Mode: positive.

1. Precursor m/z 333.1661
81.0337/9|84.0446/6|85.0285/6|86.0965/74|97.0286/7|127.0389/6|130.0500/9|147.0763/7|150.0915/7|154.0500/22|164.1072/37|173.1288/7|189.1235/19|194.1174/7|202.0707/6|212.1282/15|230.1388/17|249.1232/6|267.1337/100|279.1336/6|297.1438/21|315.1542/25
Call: The ion is C14H25N2O7+. Likely class: Carboxylic acids and derivatives. Estimated probability 0.99. RT = 0.5 min.
Annotated peaks: 81.0337 C5H5O+ | 84.0446 C4H6NO+ | 85.0285 C4H5O2+ | 86.0965 C5H12N+ | 97.0286 C5H5O2+ | 127.0389 C6H7O3+ | 130.0500 C5H8NO3+ | 147.0763 C5H11N2O3+ | 150.0915 C9H12NO+ | 154.0500 C7H8NO3+ | 164.1072 C10H14NO+ | 173.1288 C8H17N2O2+ | 189.1235 C8H17N2O3+ | 194.1174 C11H16NO2+ | 202.0707 C8H12NO5+ | 212.1282 C11H18NO3+ | 230.1388 C11H20NO4+ | 249.1232 C13H17N2O3+ loss of CH8O4 | 267.1337 C13H19N2O4+ loss of CH6O3 | 279.1336 C14H19N2O4+ loss of 3 H2O | 297.1438 C14H21N2O5+ loss of 2 H2O | 315.1542 C14H23N2O6+ loss of H2O

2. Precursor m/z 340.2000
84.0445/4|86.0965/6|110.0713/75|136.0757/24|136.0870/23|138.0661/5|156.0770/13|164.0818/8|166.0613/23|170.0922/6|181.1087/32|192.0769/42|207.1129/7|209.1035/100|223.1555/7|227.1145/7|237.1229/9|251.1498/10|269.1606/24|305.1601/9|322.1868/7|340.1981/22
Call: Ion C15H26N5O4+, likely [M+H]+ of C15H25N5O4; structure open. Likely class: Polypeptides. Estimated probability 0.96. RT = 0.5 min.
Chance of each structure for C15H25N5O4 [M+H]+: CCC(C)C(NC(=O)C(Cc1cnc[nH]1)NC(=O)C(C)N)C(=O)O (0.14) | CC(C)CC(NC(=O)C(Cc1cnc[nH]1)NC(=O)C(C)N)C(=O)O (0.13) | not listed (0.73)
Annotated peaks: 86.0965 C5H12N+ | 110.0713 C5H8N3+ | 136.0757 C8H10NO+ | 136.0870 C7H10N3+ | 138.0661 C6H8N3O+ | 156.0770 C6H10N3O2+ | 164.0818 C8H10N3O+ | 166.0613 C7H8N3O2+ | 170.0922 C7H12N3O2+ | 181.1087 C8H13N4O+ | 192.0769 C9H10N3O2+ | 207.1129 C11H15N2O2+ | 209.1035 C9H13N4O2+ | 223.1555 C11H19N4O+ | 227.1145 C9H15N4O3+ | 237.1229 C12H17N2O3+ | 251.1498 C12H19N4O2+ loss of C3H7NO2 | 269.1606 C12H21N4O3+ loss of C3H5NO | 305.1601 C15H21N4O3+ loss of H2O + NH3 | 322.1868 C15H24N5O3+ loss of H2O | 340.1981 C15H26N5O4+ precursor

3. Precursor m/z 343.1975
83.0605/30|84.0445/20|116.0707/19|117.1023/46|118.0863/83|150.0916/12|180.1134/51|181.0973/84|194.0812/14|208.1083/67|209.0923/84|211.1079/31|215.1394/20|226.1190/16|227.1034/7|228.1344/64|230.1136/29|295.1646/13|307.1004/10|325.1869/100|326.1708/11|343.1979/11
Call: Ion C15H27N4O5+, likely [M+H]+ of C15H26N4O5; structure open. Estimated probability 0.72. RT = 0.5 min.
Annotated peaks: 83.0605 C4H7N2+ | 84.0445 C4H6NO+ | 116.0707 C5H10NO2+ | 117.1023 C5H13N2O+ | 118.0863 C5H12NO2+ | 150.0916 C9H12NO+ | 180.1134 C9H14N3O+ | 181.0973 C9H13N2O2+ | 194.0812 C10H12NO3+ | 208.1083 C10H14N3O2+ | 209.0923 C10H13N2O3+ | 211.1079 C10H15N2O3+ | 215.1394 C10H19N2O3+ | 226.1190 C10H16N3O3+ | 227.1034 C10H15N2O4+ | 228.1344 C10H18N3O3+ | 230.1136 C9H16N3O4+ | 325.1869 C15H25N4O4+ loss of H2O | 326.1708 C15H24N3O5+ loss of NH3 | 343.1979 C15H27N4O5+ precursor

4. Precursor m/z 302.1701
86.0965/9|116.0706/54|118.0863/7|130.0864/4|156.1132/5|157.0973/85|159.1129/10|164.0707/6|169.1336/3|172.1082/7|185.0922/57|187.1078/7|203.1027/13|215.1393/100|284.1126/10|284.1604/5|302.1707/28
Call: Ion C13H24N3O5+, likely [M+H]+ of C13H23N3O5; structure open. Likely class: Carboxylic acids and derivatives. Estimated probability 0.99. RT = 0.5 min.
Chance of each structure for C13H23N3O5 [M+H]+: Ser-Pro-Val, CC(C)C(NC(=O)C1CCCN1C(=O)C(N)CO)C(=O)O (0.18) | Val-Ser-Pro, CC(C)C(N)C(=O)NC(CO)C(=O)N1CCCC1C(=O)O (0.04) | not listed (0.78)
Annotated peaks: 86.0965 C5H12N+ | 116.0706 C5H10NO2+ | 118.0863 C5H12NO2+ | 130.0864 C6H12NO2+ | 156.1132 C7H14N3O+ | 157.0973 C7H13N2O2+ | 159.1129 C7H15N2O2+ | 164.0707 C9H10NO2+ | 172.1082 C7H14N3O2+ | 185.0922 C8H13N2O3+ | 187.1078 C8H15N2O3+ | 203.1027 C8H15N2O4+ loss of C5H9NO | 215.1393 C10H19N2O3+ loss of C3H5NO2 | 284.1604 C13H22N3O4+ loss of H2O | 302.1707 C13H24N3O5+ precursor

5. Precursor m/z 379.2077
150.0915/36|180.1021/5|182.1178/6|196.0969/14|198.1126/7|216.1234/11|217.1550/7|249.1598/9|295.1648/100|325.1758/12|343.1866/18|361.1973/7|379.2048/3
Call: Ion C16H31N2O8+, likely [M+H]+ of C16H30N2O8; structure open. Likely class: Carboxylic acids and derivatives. Estimated probability 0.99. RT = 0.5 min.
Chance of each structure for C16H30N2O8 [M+H]+: CC(C)C(NC(=O)C(NCC(=O)C(O)C(O)C(O)CO)C(C)C)C(=O)O (in silico) (0.15) | CC(C)C(NC(=O)C(NCC1(O)OCC(O)C(O)C1O)C(C)C)C(=O)O (in silico) (0.04) | not listed (0.81)
Annotated peaks: 150.0915 C9H12NO+ | 180.1021 C10H14NO2+ | 182.1178 C10H16NO2+ | 196.0969 C10H14NO3+ | 198.1126 C10H16NO3+ | 216.1234 C10H18NO4+ | 217.1550 C10H21N2O3+ | 249.1598 C14H21N2O2+ | 295.1648 C15H23N2O4+ loss of CH8O4 | 325.1758 C16H25N2O5+ loss of 3 H2O | 343.1866 C16H27N2O6+ loss of 2 H2O | 361.1973 C16H29N2O7+ loss of H2O | 379.2048 C16H31N2O8+ precursor

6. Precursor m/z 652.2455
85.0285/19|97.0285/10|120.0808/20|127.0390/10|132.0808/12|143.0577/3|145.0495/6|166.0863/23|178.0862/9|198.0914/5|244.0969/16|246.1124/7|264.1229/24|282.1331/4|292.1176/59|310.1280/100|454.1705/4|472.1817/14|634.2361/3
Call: Ion C27H42NO17+, likely [M+H]+ of C27H41NO17; structure open. Estimated probability 0.98. RT = 0.5 min.
Annotated peaks: 85.0285 C4H5O2+ | 97.0285 C5H5O2+ | 120.0808 C8H10N+ | 127.0390 C6H7O3+ | 132.0808 C9H10N+ | 145.0495 C6H9O4+ | 166.0863 C9H12NO2+ | 178.0862 C10H12NO2+ | 198.0914 C13H12NO+ | 244.0969 C14H14NO3+ | 246.1124 C14H16NO3+ | 264.1229 C14H18NO4+ | 292.1176 C15H18NO5+ | 310.1280 C15H20NO6+ | 454.1705 C21H28NO10+ | 472.1817 C21H30NO11+

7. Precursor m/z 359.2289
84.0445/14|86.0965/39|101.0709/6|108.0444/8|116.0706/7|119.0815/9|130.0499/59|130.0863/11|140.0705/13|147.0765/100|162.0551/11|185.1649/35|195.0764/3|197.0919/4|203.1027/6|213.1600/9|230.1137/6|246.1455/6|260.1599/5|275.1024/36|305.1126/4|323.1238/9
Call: Ion C16H31N4O5+, likely [M+H]+ of C16H30N4O5; structure open. Likely class: Polypeptides. Estimated probability 0.92. RT = 0.6 min.
Annotated peaks: 84.0445 C4H6NO+ | 86.0965 C5H12N+ | 101.0709 C4H9N2O+ | 108.0444 C6H6NO+ | 116.0706 C5H10NO2+ | 119.0815 C4H11N2O2+ | 130.0499 C5H8NO3+ | 130.0863 C6H12NO2+ | 140.0705 C7H10NO2+ | 147.0765 C5H11N2O3+ | 162.0551 C9H8NO2+ | 185.1649 C10H21N2O+ | 197.0919 C9H13N2O3+ | 203.1027 C8H15N2O4+ | 213.1600 C11H21N2O2+ | 230.1137 C9H16N3O4+ | 246.1455 C10H20N3O4+ | 260.1599 C11H22N3O4+ loss of C5H9NO

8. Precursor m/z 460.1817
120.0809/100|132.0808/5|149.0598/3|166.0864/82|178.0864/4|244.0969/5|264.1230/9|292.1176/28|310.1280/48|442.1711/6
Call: Ion C20H30NO11+, likely [M+H]+ of C20H29NO11; structure open. Likely class: Carboxylic acids and derivatives. Estimated probability 0.93. RT = 0.6 min.
Annotated peaks: 120.0809 C8H10N+ | 132.0808 C9H10N+ | 166.0864 C9H12NO2+ | 244.0969 C14H14NO3+ | 264.1230 C14H18NO4+ | 292.1176 C15H18NO5+ | 310.1280 C15H20NO6+ | 442.1711 C20H28NO10+ loss of H2O

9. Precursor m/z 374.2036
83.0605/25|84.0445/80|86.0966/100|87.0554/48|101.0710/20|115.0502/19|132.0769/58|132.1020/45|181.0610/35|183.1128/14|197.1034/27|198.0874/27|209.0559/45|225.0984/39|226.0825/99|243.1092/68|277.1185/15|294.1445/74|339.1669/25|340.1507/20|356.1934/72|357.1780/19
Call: Ion C15H28N5O6+, likely [M+H]+ of C15H27N5O6; structure open. Likely class: Polypeptides. Estimated probability 1.00. RT = 0.7 min.
Annotated peaks: 83.0605 C4H7N2+ | 84.0445 C4H6NO+ | 86.0966 C5H12N+ | 87.0554 C3H7N2O+ | 101.0710 C4H9N2O+ | 115.0502 C4H7N2O2+ | 132.0769 C4H10N3O2+ | 132.1020 C6H14NO2+ | 181.0610 C8H9N2O3+ | 183.1128 C9H15N2O2+ | 197.1034 C8H13N4O2+ | 198.0874 C8H12N3O3+ | 225.0984 C9H13N4O3+ | 226.0825 C9H12N3O4+ | 243.1092 C9H15N4O4+ | 277.1185 C14H17N2O4+ loss of CH11N3O2 | 294.1445 C14H20N3O4+ loss of CH8N2O2 | 339.1669 C15H23N4O5+ loss of H2O + NH3 | 356.1934 C15H26N5O5+ loss of H2O | 357.1780 C15H25N4O6+ loss of NH3

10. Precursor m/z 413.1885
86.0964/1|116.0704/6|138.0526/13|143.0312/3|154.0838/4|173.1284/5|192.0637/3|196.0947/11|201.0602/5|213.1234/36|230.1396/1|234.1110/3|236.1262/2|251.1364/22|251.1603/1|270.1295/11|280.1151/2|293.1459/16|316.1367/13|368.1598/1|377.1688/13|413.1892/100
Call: Ion C17H30N2NaO8+, likely [M+Na]+ of C17H30N2O8; structure open. Likely class: Carboxylic acids and derivatives. Estimated probability 0.96. RT = 1.4 min.
Annotated peaks: 86.0964 C5H12N+ | 116.0704 C5H10NO2+ | 138.0526 C5H9NNaO2+ | 143.0312 C4H8NaO4+ | 154.0838 C6H13NNaO2+ | 173.1284 C8H17N2O2+ | 192.0637 C8H11NNaO3+ | 196.0947 C8H15NNaO3+ | 201.0602 C5H13O8+ | 213.1234 C10H17N2O3+ | 230.1396 C11H20NO4+ | 234.1110 C11H17NNaO3+ | 236.1262 C11H19NNaO3+ | 251.1364 C11H20N2NaO3+ | 270.1295 C11H21NNaO5+ | 280.1151 C12H19NNaO5+ | 293.1459 C13H22N2NaO4+ | 316.1367 C12H23NNaO7+ loss of C5H7NO | 413.1892 C17H30N2NaO8+ precursor

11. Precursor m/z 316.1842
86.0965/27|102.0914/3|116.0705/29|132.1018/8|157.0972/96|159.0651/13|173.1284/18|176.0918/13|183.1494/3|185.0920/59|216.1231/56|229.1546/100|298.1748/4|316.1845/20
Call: Ion C14H26N3O5+, likely [M+H]+ of C14H25N3O5; structure open. Estimated probability 0.94. RT = 1.5 min.
Chance of each structure for C14H25N3O5 [M+H]+: Ser-Pro-Ile, CCC(C)C(NC(=O)C1CCCN1C(=O)C(N)CO)C(=O)O (0.18) | Ser-Pro-Leu, CC(C)CC(NC(=O)C1CCCN1C(=O)C(N)CO)C(=O)O (0.06) | not listed (0.76)
Annotated peaks: 86.0965 C5H12N+ | 116.0705 C5H10NO2+ | 132.1018 C6H14NO2+ | 157.0972 C7H13N2O2+ | 159.0651 C7H11O4+ | 173.1284 C8H17N2O2+ | 176.0918 C7H14NO4+ | 185.0920 C8H13N2O3+ | 216.1231 C10H18NO4+ | 229.1546 C11H21N2O3+ loss of C3H5NO2 | 298.1748 C14H24N3O4+ loss of H2O | 316.1845 C14H26N3O5+ precursor

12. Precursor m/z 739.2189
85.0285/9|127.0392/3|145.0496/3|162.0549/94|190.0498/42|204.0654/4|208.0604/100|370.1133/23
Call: The ion is C32H39N2O18+. Likely class: Indoles and derivatives. Estimated probability 0.99. RT = 1.5 min.
Annotated peaks: 85.0285 C4H5O2+ | 162.0549 C9H8NO2+ | 190.0498 C10H8NO3+ | 204.0654 C11H10NO3+ | 208.0604 C10H10NO4+ | 370.1133 C16H20NO9+

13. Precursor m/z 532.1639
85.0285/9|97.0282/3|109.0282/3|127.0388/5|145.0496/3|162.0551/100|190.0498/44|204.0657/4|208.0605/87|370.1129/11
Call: Ion C22H30NO14+, likely [M+H]+ of C22H29NO14; structure open. Estimated probability 0.96. RT = 1.5 min.
Annotated peaks: 85.0285 C4H5O2+ | 127.0388 C6H7O3+ | 162.0551 C9H8NO2+ | 190.0498 C10H8NO3+ | 208.0605 C10H10NO4+ | 370.1129 C16H20NO9+

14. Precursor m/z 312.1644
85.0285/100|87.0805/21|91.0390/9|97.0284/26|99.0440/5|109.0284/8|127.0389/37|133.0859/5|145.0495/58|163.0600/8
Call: Ion C12H26NO8+, likely [M+NH4]+ of C12H22O8; structure open. Estimated probability 1.00. RT = 1.5 min.
Annotated peaks: 85.0285 C4H5O2+ | 87.0805 C5H11O+ | 91.0390 C3H7O3+ | 97.0284 C5H5O2+ | 99.0440 C5H7O2+ | 109.0284 C6H5O2+ | 127.0389 C6H7O3+ | 133.0859 C6H13O3+ | 145.0495 C6H9O4+ | 163.0600 C6H11O5+

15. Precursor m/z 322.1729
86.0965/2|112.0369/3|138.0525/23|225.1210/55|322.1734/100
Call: Ion C14H25N3NaO4+, likely [M+Na]+ of C14H25N3O4; structure open. Estimated probability 0.99. RT = 1.6 min.
Chance of each structure for C14H25N3O4 [M+Na]+: Ala-Leu-Pro, CC(C)CC(NC(=O)C(C)N)C(=O)N1CCCC1C(=O)O (0.07) | Ala-Ile-Pro, CCC(C)C(NC(=O)C(C)N)C(=O)N1CCCC1C(=O)O (0.05) | not listed (0.88)
Annotated peaks: 112.0369 C3H7NNaO2+ | 138.0525 C5H9NNaO2+ | 225.1210 C9H18N2NaO3+ loss of C5H7NO | 322.1734 C14H25N3NaO4+ precursor

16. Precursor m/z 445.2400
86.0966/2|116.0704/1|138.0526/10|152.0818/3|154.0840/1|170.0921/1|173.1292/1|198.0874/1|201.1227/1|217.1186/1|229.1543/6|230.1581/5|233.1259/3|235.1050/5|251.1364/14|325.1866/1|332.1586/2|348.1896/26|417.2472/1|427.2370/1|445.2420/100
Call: Ion C21H34N4NaO5+, likely [M+Na]+ of C21H34N4O5; structure open. Likely class: Polypeptides. Estimated probability 0.97. RT = 1.6 min.
Chance of each structure for C21H34N4O5 [M+Na]+: CC(C)CC(N)C(=O)N1CCCC1C(=O)N1CCCC1C(=O)N1CCCC1C(=O)O (in silico) (0.09) | CCC(C)C(N)C(=O)N1CCCC1C(=O)N1CCCC1C(=O)N1CCCC1C(=O)O (in silico) (0.06) | not listed (0.85)
Annotated peaks: 86.0966 C5H12N+ | 116.0704 C5H10NO2+ | 138.0526 C5H9NNaO2+ | 152.0818 C7H10N3O+ | 154.0840 C6H13NNaO2+ | 170.0921 C7H12N3O2+ | 229.1543 C11H21N2O3+ | 417.2472 C20H34N4NaO4+ loss of CO | 445.2420 C21H34N4NaO5+ precursor

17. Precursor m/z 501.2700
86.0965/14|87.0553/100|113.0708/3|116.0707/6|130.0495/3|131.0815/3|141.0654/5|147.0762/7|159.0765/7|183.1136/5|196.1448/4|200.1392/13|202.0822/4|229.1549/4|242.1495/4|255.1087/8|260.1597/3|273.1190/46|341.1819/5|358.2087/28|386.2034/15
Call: Ion C21H37N6O8+, likely [M+H]+ of C21H36N6O8; structure open. Likely class: Polypeptides. Estimated probability 0.99. RT = 1.6 min.
Annotated peaks: 86.0965 C5H12N+ | 87.0553 C3H7N2O+ | 116.0707 C5H10NO2+ | 141.0654 C6H9N2O2+ | 147.0762 C5H11N2O3+ | 159.0765 C6H11N2O3+ | 183.1136 C9H15N2O2+ | 196.1448 C10H18N3O+ | 200.1392 C9H18N3O2+ | 202.0822 C7H12N3O4+ | 273.1190 C10H17N4O5+ | 341.1819 C15H25N4O5+ | 358.2087 C15H28N5O5+ | 386.2034 C16H28N5O6+

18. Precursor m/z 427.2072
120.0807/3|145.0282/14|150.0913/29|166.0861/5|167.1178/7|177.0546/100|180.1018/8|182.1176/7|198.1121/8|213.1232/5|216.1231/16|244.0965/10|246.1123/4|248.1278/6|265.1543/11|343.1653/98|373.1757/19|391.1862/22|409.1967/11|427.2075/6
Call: Ion C20H31N2O8+, likely [M+H]+ of C20H30N2O8; structure open. Estimated probability 0.94. RT = 1.7 min.
Chance of each structure for C20H30N2O8 [M+H]+: COc1cc(C=CC(=O)NCCCCNCC(=O)C(O)C(O)C(O)CO)ccc1O (in silico) (0.22) | not listed (0.78)
Annotated peaks: 145.0282 C9H5O2+ | 150.0913 C9H12NO+ | 166.0861 C9H12NO2+ | 167.1178 C9H15N2O+ | 177.0546 C10H9O3+ | 180.1018 C10H14NO2+ | 182.1176 C10H16NO2+ | 198.1121 C10H16NO3+ | 213.1232 C10H17N2O3+ | 216.1231 C10H18NO4+ | 248.1278 C14H18NO3+ | 265.1543 C14H21N2O3+ | 343.1653 C19H23N2O4+ loss of CH8O4 | 373.1757 C20H25N2O5+ loss of 3 H2O | 391.1862 C20H27N2O6+ loss of 2 H2O | 409.1967 C20H29N2O7+ loss of H2O | 427.2075 C20H31N2O8+ precursor

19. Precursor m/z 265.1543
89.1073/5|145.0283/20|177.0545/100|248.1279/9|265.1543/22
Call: The ion is C14H21N2O3+. Likely class: Cinnamic acids and derivatives. Estimated probability 1.00. RT = 1.7 min.
Annotated peaks: 89.1073 C4H13N2+ | 145.0283 C9H5O2+ | 177.0545 C10H9O3+ loss of C4H12N2 | 248.1279 C14H18NO3+ loss of NH3 | 265.1543 C14H21N2O3+ precursor

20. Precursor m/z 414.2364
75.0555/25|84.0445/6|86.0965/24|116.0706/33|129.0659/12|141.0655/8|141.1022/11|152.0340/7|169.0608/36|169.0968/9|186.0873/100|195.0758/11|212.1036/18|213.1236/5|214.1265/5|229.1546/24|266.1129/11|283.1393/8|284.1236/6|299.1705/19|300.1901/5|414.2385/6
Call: Ion C18H32N5O6+, likely [M+H]+ of C18H31N5O6; structure open. Estimated probability 0.93. RT = 1.7 min.
Annotated peaks: 75.0555 C2H7N2O+ | 84.0445 C4H6NO+ | 86.0965 C5H12N+ | 116.0706 C5H10NO2+ | 129.0659 C5H9N2O2+ | 141.0655 C6H9N2O2+ | 141.1022 C7H13N2O+ | 152.0340 C7H6NO3+ | 169.0608 C7H9N2O3+ | 169.0968 C8H13N2O2+ | 186.0873 C7H12N3O3+ | 195.0758 C9H11N2O3+ | 212.1036 C9H14N3O3+ | 213.1236 C10H17N2O3+ | 229.1546 C11H21N2O3+ | 266.1129 C12H16N3O4+ | 283.1393 C12H19N4O4+ | 284.1236 C12H18N3O5+ | 299.1705 C13H23N4O4+ | 300.1901 C14H26N3O4+ | 414.2385 C18H32N5O6+ precursor

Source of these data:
Organism or sample type: Zea mays, Bacillus subtilis
Instrument: Q-Exactive
Preparation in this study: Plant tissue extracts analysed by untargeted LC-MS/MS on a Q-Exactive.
Sample: material: seed; time: time point T2
Data set: Corn Time Laps II
Repository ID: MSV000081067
